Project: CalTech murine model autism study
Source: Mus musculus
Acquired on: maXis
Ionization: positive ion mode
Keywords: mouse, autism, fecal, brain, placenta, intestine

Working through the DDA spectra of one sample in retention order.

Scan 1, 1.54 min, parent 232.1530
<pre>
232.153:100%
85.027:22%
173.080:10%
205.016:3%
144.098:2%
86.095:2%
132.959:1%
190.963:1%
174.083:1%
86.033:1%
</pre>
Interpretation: Composition C11H22NO4+; not identified further. (p = 0.99).
Peak formulas, by exact mass: 85.027 = C4H5O2+; 86.095 = C5H12N+; 173.080 = C8H13O4+; 232.153 = precursor

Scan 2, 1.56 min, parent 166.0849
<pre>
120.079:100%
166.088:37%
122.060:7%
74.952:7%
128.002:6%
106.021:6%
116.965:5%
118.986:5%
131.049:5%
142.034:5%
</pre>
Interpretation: C9H12NO2+; most likely C9H11NO2 as [M+H]+. No structure assigned. (p = 0.92).
Peak formulas, by exact mass: 120.079 = C8H10N+; 122.060 = C7H8NO+; 131.049 = C9H7O+
Ranked candidates for C9H11NO2 [M+H]+: Phenylalanine, NC(Cc1ccccc1)C(=O)O (36%); not listed (64%)

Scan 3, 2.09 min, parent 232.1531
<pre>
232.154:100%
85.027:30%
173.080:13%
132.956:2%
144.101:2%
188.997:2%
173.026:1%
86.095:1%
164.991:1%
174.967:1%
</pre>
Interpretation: acylcarnitine; CAR 4:0; C11H21NO4; [M+H]+.
Peak formulas, by exact mass: 85.027 = C4H5O2+; 86.095 = C5H12N+; 144.101 = C7H14NO2+; 173.080 = C8H13O4+; 232.154 = precursor

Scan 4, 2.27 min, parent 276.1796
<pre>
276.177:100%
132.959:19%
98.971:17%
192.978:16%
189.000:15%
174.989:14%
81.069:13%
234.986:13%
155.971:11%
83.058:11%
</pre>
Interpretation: [M+H]+ of CAR 6:0;O, C13H25NO5 (rule-based lipid annotation).
Peak formulas, by exact mass: 81.069 = C6H9+; 276.177 = precursor

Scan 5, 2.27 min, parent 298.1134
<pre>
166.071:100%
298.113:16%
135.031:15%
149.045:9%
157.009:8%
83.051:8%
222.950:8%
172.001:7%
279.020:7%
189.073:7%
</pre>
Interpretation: Composition C11H16N5O5+; not identified further. (p = 0.99).
Peak formulas, by exact mass: 149.045 = C6H5N4O+; 166.071 = C6H8N5O+; 298.113 = precursor
